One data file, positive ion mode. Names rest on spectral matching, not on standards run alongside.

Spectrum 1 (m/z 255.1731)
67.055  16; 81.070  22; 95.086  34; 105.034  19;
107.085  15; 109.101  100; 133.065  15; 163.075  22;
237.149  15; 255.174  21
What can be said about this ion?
Composition C18H23O+; not identified further. Confidence 1.00. It comes off at 522 s.
Fragment ions: 67.055 = C5H7+; 81.070 = C6H9+; 95.086 = C7H11+; 105.034 = C7H5O+; 107.085 = C8H11+; 109.101 = C8H13+; 133.065 = C9H9O+; 255.174 = C18H23O+ (precursor)

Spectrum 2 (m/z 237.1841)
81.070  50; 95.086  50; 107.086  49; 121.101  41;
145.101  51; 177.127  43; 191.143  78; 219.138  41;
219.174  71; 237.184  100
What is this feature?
Composition C15H25O2+; not identified further. Confidence 1.00. It comes off at 509 s.
Fragment ions: 81.070 = C6H9+; 95.086 = C7H11+; 107.086 = C8H11+; 121.101 = C9H13+; 177.127 = C12H17O+; 191.143 = C13H19O+; 219.174 = C15H23O+; 237.184 = C15H25O2+ (precursor)

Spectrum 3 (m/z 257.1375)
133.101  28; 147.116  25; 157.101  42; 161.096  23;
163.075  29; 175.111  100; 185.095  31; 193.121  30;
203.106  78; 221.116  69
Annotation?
Likely formula C13H20O5 ([M+H]+, ion C13H21O5+). Confidence 0.95. It comes off at 467 s.
Fragment ions: 133.101 = C10H13+; 147.116 = C11H15+; 157.101 = C12H13+; 161.096 = C11H13O+; 163.075 = C10H11O2+; 175.111 = C12H15O+; 185.095 = C13H13O+; 193.121 = C12H17O2+; 203.106 = C13H15O2+; 221.116 = C13H17O3+

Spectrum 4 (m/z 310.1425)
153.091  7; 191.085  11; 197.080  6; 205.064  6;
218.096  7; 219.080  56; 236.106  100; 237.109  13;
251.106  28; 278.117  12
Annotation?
Likely formula C19H19NO3 ([M+H]+, ion C19H20NO3+). Confidence 0.92. It comes off at 513 s.
Fragment ions: 153.091 = C9H13O2+; 191.085 = C15H11+; 205.064 = C15H9O+; 218.096 = C16H12N+; 219.080 = C16H11O+; 236.106 = C16H14NO+; 251.106 = C17H15O2+; 278.117 = C18H16NO2+

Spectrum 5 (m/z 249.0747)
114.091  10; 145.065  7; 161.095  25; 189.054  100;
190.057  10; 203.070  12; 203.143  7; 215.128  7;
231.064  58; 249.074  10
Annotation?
Composition C13H13O5+; not identified further. Confidence 1.00. It comes off at 488 s.
Fragment ions: 145.065 = C10H9O+; 161.095 = C11H13O+; 189.054 = C11H9O3+; 203.070 = C12H11O3+; 231.064 = C13H11O4+; 249.074 = C13H13O5+ (precursor)

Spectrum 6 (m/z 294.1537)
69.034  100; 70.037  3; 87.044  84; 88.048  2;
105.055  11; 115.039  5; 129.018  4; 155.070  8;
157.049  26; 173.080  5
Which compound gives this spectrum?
Composition C12H24NO7+; not identified further. Confidence 0.99. It comes off at 468 s.
Fragment ions: 69.034 = C4H5O+; 87.044 = C4H7O2+; 105.055 = C4H9O3+; 115.039 = C5H7O3+; 155.070 = C8H11O3+; 157.049 = C7H9O4+; 173.080 = C8H13O4+

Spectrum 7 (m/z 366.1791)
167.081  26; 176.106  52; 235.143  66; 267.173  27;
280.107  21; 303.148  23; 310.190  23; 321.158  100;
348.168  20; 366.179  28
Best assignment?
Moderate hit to Brevianamide A, CC1(C)C2CC34CCCN3C(=O)C2(CC12Nc1ccccc1C2=O)NC4=O; C21H23N3O3 as [M+H]+. The formula is firmer than the structure. It comes off at 487 s.
Fragment ions: 167.081 = C8H11N2O2+; 176.106 = C11H14NO+; 235.143 = C13H19N2O2+; 280.107 = C16H14N3O2+; 303.148 = C20H19N2O+; 310.190 = C19H24N3O+; 321.158 = C20H21N2O2+; 366.179 = C21H24N3O3+ (precursor)

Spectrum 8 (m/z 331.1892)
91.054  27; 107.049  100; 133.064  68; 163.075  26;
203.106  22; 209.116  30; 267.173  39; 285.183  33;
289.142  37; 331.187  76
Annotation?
Unknown. It comes off at 499 s.

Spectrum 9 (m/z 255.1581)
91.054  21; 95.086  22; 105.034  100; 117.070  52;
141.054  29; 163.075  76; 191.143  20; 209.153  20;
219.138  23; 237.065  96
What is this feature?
Likely formula C14H22O4 ([M+H]+, ion C14H23O4+). Confidence 0.91. It comes off at 511 s.
Fragment ions: 91.054 = C7H7+; 95.086 = C7H11+; 105.034 = C7H5O+; 117.070 = C9H9+; 141.054 = C7H9O3+; 191.143 = C13H19O+; 209.153 = C13H21O2+; 219.138 = C14H19O2+

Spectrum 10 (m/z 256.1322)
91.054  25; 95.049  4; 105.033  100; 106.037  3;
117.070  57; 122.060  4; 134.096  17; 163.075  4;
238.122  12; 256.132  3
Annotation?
[M+H]+ of N-Benzoyl-L-phenylalaninol (C16H17NO2); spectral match. O=C(NC(CO)Cc1ccccc1)c1ccccc1. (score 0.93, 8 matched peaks). It comes off at 500 s.
Fragment ions: 91.054 = C7H7+ benzyl/tropylium; 95.049 = C6H7O+; 105.033 = C7H5O+ benzoyl; 117.070 = C9H9+; 122.060 = C7H8NO+ (piece *NC(=O)c1ccccc1); 134.096 = C9H12N+; 238.122 = C16H16NO+; 256.132 = C16H18NO2+ (precursor)

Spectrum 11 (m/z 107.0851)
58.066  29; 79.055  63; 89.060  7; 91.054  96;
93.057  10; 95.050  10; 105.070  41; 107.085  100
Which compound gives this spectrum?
Composition C8H11+; not identified further. Confidence 1.00. It comes off at 482 s.
Fragment ions: 79.055 = C6H7+; 91.054 = C7H7+; 107.085 = C8H11+ (precursor)
Candidates for C8H12O [M+H-H2O]+, with the chance of each: 2,5-dimethylcyclohexa-2,4-dien-1-ol, CC1=CC=C(C)C(O)C1: 7%; 1,5-dimethylcyclohexa-2,4-dien-1-ol, CC1=CC=CC(C)(O)C1: 6%; 1,4-dimethylcyclohexa-2,4-dien-1-ol, CC1=CCC(C)(O)C=C1: 5%; none of these: 82%

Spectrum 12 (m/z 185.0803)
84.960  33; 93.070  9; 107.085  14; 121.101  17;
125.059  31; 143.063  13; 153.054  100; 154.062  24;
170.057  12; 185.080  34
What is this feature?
Likely formula C9H12O4 ([M+H]+, ion C9H13O4+). Confidence 0.96. It comes off at 467 s.
Fragment ions: 93.070 = C7H9+; 107.085 = C8H11+; 125.059 = C7H9O2+; 153.054 = C8H9O3+; 154.062 = C8H10O3+•; 170.057 = C8H10O4+•; 185.080 = C9H13O4+ (precursor)

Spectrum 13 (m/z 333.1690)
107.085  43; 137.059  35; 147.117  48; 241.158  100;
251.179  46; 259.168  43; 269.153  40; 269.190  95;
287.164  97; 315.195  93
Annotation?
Composition C19H25O5+; not identified further. Confidence 0.96. It comes off at 484 s.
Fragment ions: 107.085 = C8H11+; 137.059 = C8H9O2+; 147.117 = C11H15+; 241.158 = C17H21O+; 259.168 = C17H23O2+; 269.153 = C18H21O2+; 287.164 = C18H23O3+

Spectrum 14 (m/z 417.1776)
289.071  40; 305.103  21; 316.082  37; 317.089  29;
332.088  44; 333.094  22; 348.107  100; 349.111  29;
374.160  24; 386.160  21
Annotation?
No confident match or formula. It comes off at 463 s.

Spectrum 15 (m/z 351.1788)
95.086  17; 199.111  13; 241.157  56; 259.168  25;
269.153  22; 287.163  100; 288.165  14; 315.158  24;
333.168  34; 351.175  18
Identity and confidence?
Likely formula C19H26O6 ([M+H]+, ion C19H27O6+). Confidence 0.96. It comes off at 481 s.
Fragment ions: 95.086 = C7H11+; 199.111 = C14H15O+; 241.157 = C17H21O+; 259.168 = C17H23O2+; 269.153 = C18H21O2+; 287.163 = C18H23O3+; 315.158 = C19H23O4+; 333.168 = C19H25O5+

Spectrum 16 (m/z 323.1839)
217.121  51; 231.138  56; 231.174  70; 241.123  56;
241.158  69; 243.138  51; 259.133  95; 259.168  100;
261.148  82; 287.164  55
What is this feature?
Likely formula C18H26O5 ([M+H]+, ion C18H27O5+). Confidence 0.93. It comes off at 496 s.
Fragment ions: 217.121 = C14H17O2+; 231.138 = C15H19O2+; 231.174 = C16H23O+; 241.123 = C16H17O2+; 241.158 = C17H21O+; 243.138 = C16H19O2+; 259.133 = C16H19O3+; 259.168 = C17H23O2+; 261.148 = C16H21O3+; 287.164 = C18H23O3+

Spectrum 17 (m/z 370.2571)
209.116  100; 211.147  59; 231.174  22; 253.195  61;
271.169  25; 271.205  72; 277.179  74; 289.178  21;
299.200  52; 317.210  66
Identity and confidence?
Likely formula C20H32O5 ([M+NH4]+, ion C20H36NO5+). Confidence 0.97. It comes off at 484 s.
Fragment ions: 209.116 = C12H17O3+; 253.195 = C19H25+; 271.169 = C18H23O2+; 271.205 = C19H27O+; 277.179 = C17H25O3+; 299.200 = C20H27O2+; 317.210 = C20H29O3+

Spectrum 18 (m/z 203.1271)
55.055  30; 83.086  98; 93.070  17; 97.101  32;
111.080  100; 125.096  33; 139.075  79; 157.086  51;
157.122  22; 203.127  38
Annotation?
Likely formula C10H18O4 ([M+H]+, ion C10H19O4+). Confidence 0.92. It comes off at 508 s.
Fragment ions: 55.055 = C4H7+; 83.086 = C6H11+; 93.070 = C7H9+; 97.101 = C7H13+; 111.080 = C7H11O+; 125.096 = C8H13O+; 139.075 = C8H11O2+; 157.086 = C8H13O3+; 157.122 = C9H17O2+; 203.127 = C10H19O4+ (precursor)
Candidates for C10H18O4 [M+H]+, with the chance of each: 8-ethoxy-8-oxooctanoic acid, CCOC(=O)CCCCCCC(=O)O: 41%; Sebacic acid, O=C(O)CCCCCCCCC(=O)O: 5%; none of these: 54%

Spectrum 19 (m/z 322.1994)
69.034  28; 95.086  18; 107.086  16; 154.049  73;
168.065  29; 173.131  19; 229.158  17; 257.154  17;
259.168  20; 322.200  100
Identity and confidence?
Composition C18H28NO4+; not identified further. Confidence 0.99. It comes off at 513 s.
Fragment ions: 69.034 = C4H5O+; 95.086 = C7H11+; 107.086 = C8H11+; 154.049 = C7H8NO3+; 168.065 = C8H10NO3+; 229.158 = C16H21O+; 257.154 = C17H21O2+; 259.168 = C17H23O2+; 322.200 = C18H28NO4+ (precursor)

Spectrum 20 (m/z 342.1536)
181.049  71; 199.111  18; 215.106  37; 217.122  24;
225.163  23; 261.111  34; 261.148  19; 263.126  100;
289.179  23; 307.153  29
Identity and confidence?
Likely formula C16H20O7 ([M+NH4]+, ion C16H24NO7+). Confidence 0.92. It comes off at 477 s.
Fragment ions: 181.049 = C9H9O4+; 199.111 = C14H15O+; 215.106 = C14H15O2+; 217.122 = C14H17O2+; 261.111 = C15H17O4+; 263.126 = C15H19O4+

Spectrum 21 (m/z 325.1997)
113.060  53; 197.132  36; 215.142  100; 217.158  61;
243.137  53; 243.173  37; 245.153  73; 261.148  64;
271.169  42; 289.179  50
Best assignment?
Composition C18H29O5+; not identified further. Confidence 0.95. It comes off at 491 s.
Fragment ions: 113.060 = C6H9O2+; 197.132 = C15H17+; 215.142 = C15H19O+; 217.158 = C15H21O+; 243.137 = C16H19O2+; 243.173 = C17H23O+; 245.153 = C16H21O2+; 261.148 = C16H21O3+; 271.169 = C18H23O2+; 289.179 = C18H25O3+

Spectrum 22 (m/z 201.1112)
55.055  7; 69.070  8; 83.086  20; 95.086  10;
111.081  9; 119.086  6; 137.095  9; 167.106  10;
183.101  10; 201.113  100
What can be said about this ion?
Composition C10H17O4+; not identified further. Confidence 0.98. It comes off at 464 s.
Fragment ions: 55.055 = C4H7+; 69.070 = C5H9+; 83.086 = C6H11+; 95.086 = C7H11+; 111.081 = C7H11O+; 119.086 = C9H11+; 137.095 = C9H13O+; 183.101 = C10H15O3+; 201.113 = C10H17O4+ (precursor)

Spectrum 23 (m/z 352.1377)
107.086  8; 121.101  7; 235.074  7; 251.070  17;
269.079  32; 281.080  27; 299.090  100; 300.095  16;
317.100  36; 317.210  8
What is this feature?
Likely formula C17H18O7 ([M+NH4]+, ion C17H22NO7+). Confidence 0.95. It comes off at 476 s.
Fragment ions: 107.086 = C8H11+; 121.101 = C9H13+; 235.074 = C16H11O2+; 251.070 = C16H11O3+; 269.079 = C16H13O4+; 281.080 = C17H13O4+; 299.090 = C17H15O5+; 317.100 = C17H17O6+
Candidates for C17H18O7 [M+NH4]+, with the chance of each: bis[4-hydroxy-3,5-bis(hydroxymethyl)phenyl]methanone, O=C(c1cc(CO)c(O)c(CO)c1)c1cc(CO)c(O)c(CO)c1: 13%; none of these: 87%

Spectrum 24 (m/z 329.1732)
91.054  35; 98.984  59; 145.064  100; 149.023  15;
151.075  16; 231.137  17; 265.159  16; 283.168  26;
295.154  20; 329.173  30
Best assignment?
Composition C20H25O4+; not identified further. Confidence 1.00. It comes off at 483 s.
Fragment ions: 91.054 = C7H7+; 145.064 = C10H9O+; 149.023 = C8H5O3+; 151.075 = C9H11O2+; 231.137 = C15H19O2+; 265.159 = C19H21O+; 283.168 = C19H23O2+; 329.173 = C20H25O4+ (precursor)

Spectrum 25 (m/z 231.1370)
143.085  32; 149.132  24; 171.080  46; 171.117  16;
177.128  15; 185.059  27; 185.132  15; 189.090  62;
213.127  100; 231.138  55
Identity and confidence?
Composition C15H19O2+; not identified further. Confidence 0.99. It comes off at 521 s.
Fragment ions: 143.085 = C11H11+; 149.132 = C11H17+; 171.080 = C12H11O+; 171.117 = C13H15+; 177.128 = C12H17O+; 185.132 = C14H17+; 189.090 = C12H13O2+; 213.127 = C15H17O+; 231.138 = C15H19O2+ (precursor)

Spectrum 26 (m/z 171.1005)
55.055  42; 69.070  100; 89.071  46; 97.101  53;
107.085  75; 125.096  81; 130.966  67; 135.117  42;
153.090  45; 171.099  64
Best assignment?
No confident match or formula. It comes off at 507 s.

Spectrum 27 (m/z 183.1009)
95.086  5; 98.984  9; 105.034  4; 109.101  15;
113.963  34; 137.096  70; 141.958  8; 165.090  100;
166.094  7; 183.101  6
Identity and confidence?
Likely formula C10H14O3 ([M+H]+, ion C10H15O3+). Confidence 0.95. It comes off at 474 s.
Fragment ions: 95.086 = C7H11+; 105.034 = C7H5O+; 109.101 = C8H13+; 137.096 = C9H13O+; 165.090 = C10H13O2+; 183.101 = C10H15O3+ (precursor)

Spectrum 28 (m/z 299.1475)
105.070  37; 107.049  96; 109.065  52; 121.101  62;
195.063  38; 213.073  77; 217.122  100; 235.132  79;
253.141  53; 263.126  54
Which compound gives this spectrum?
Likely formula C15H22O6 ([M+H]+, ion C15H23O6+). Confidence 0.94. It comes off at 474 s.
Fragment ions: 105.070 = C8H9+; 107.049 = C7H7O+; 109.065 = C7H9O+; 121.101 = C9H13+; 217.122 = C14H17O2+; 235.132 = C14H19O3+

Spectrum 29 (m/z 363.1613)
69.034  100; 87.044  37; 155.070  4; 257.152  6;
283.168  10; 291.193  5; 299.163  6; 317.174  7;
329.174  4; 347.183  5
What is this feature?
Likely formula C16H26O9 ([M+H]+, ion C16H27O9+). Confidence 0.91. It comes off at 487 s.
Fragment ions: 69.034 = C4H5O+; 87.044 = C4H7O2+; 155.070 = C8H11O3+
Candidates for C16H26O9 [M+H]+, with the chance of each: CC(O)CC(=O)OC(C)CC(=O)OC(C)CC(=O)OC(C)CC(=O)O: 49%; none of these: 51%

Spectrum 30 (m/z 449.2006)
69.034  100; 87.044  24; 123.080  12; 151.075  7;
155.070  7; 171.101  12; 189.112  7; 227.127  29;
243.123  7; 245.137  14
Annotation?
Ion formula probably C20H33O11+. Another ion of the same compound would help confirm this. Confidence 0.86. It comes off at 501 s.
Fragment ions: 69.034 = C4H5O+; 87.044 = C4H7O2+; 123.080 = C8H11O+; 151.075 = C9H11O2+; 155.070 = C8H11O3+; 171.101 = C9H15O3+; 189.112 = C9H17O4+; 227.127 = C12H19O4+; 243.123 = C12H19O5+; 245.137 = C12H21O5+

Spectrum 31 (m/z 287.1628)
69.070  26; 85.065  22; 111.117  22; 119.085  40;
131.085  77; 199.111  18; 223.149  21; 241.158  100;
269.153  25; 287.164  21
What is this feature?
Composition C18H23O3+; not identified further. Confidence 1.00. It comes off at 499 s.
Fragment ions: 69.070 = C5H9+; 85.065 = C5H9O+; 111.117 = C8H15+; 119.085 = C9H11+; 131.085 = C10H11+; 199.111 = C14H15O+; 241.158 = C17H21O+; 269.153 = C18H21O2+; 287.164 = C18H23O3+ (precursor)

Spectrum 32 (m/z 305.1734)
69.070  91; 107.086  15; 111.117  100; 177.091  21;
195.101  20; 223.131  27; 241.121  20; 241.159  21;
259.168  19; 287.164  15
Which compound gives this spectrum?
Composition C18H25O4+; not identified further. Confidence 0.99. It comes off at 480 s.
Fragment ions: 69.070 = C5H9+; 107.086 = C8H11+; 111.117 = C8H15+; 177.091 = C11H13O2+; 195.101 = C11H15O3+; 241.121 = C16H17O2+; 241.159 = C17H21O+; 259.168 = C17H23O2+; 287.164 = C18H23O3+

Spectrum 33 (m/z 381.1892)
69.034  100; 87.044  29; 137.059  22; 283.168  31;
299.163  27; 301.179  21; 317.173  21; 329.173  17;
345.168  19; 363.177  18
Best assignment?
Likely formula C20H28O7 ([M+H]+, ion C20H29O7+). Confidence 0.88. It comes off at 485 s.
Fragment ions: 69.034 = C4H5O+; 87.044 = C4H7O2+; 137.059 = C8H9O2+; 283.168 = C19H23O2+; 299.163 = C19H23O3+; 301.179 = C19H25O3+; 317.173 = C19H25O4+; 345.168 = C20H25O5+

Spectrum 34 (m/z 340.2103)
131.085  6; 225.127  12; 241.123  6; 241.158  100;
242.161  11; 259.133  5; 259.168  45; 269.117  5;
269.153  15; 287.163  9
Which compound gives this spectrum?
Likely formula C18H26O5 ([M+NH4]+, ion C18H30NO5+). Confidence 0.98. It comes off at 500 s.
Fragment ions: 131.085 = C10H11+; 225.127 = C16H17O+; 241.123 = C16H17O2+; 241.158 = C17H21O+; 259.133 = C16H19O3+; 259.168 = C17H23O2+; 269.153 = C18H21O2+; 287.163 = C18H23O3+

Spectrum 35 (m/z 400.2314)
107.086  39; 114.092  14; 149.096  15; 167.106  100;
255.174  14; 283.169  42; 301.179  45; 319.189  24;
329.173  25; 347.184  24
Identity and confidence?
Likely formula C20H30O7 ([M+NH4]+, ion C20H34NO7+). Confidence 0.94. It comes off at 475 s.
Fragment ions: 107.086 = C8H11+; 149.096 = C10H13O+; 167.106 = C10H15O2+; 255.174 = C18H23O+; 283.169 = C19H23O2+; 301.179 = C19H25O3+; 319.189 = C19H27O4+; 329.173 = C20H25O4+; 347.184 = C20H27O5+

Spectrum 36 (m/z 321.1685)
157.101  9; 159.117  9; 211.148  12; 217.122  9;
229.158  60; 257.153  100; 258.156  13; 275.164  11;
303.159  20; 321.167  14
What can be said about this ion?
Likely formula C18H24O5 ([M+H]+, ion C18H25O5+). Confidence 0.94. It comes off at 478 s.
Fragment ions: 157.101 = C12H13+; 159.117 = C12H15+; 211.148 = C16H19+; 217.122 = C14H17O2+; 229.158 = C16H21O+; 257.153 = C17H21O2+; 275.164 = C17H23O3+; 303.159 = C18H23O4+; 321.167 = C18H25O5+ (precursor)

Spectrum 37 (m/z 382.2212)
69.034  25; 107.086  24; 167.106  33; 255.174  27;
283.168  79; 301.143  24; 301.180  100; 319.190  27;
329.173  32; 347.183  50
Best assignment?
Likely formula C20H28O6 ([M+NH4]+, ion C20H32NO6+). Confidence 0.97. It comes off at 497 s.
Fragment ions: 69.034 = C4H5O+; 107.086 = C8H11+; 167.106 = C10H15O2+; 255.174 = C18H23O+; 283.168 = C19H23O2+; 301.143 = C18H21O4+; 301.180 = C19H25O3+; 319.190 = C19H27O4+; 329.173 = C20H25O4+; 347.183 = C20H27O5+

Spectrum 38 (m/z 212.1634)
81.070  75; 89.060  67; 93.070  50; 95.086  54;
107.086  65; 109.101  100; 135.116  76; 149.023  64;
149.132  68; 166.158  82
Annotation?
Composition C12H22NO2+; not identified further. Confidence 1.00. It comes off at 494 s.
Fragment ions: 81.070 = C6H9+; 93.070 = C7H9+; 95.086 = C7H11+; 107.086 = C8H11+; 109.101 = C8H13+; 135.116 = C10H15+; 149.132 = C11H17+; 166.158 = C11H20N+

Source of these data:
Organisms in the study include: Bacteria, Fungi
MS platform: Q Exactive Plus
Preparation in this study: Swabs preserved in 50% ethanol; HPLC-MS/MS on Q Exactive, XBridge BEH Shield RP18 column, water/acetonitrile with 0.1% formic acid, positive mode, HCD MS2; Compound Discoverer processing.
Material: building material coupon swab
Setting: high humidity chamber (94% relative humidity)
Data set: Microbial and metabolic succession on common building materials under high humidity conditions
Keywords: metabolomics, built environment
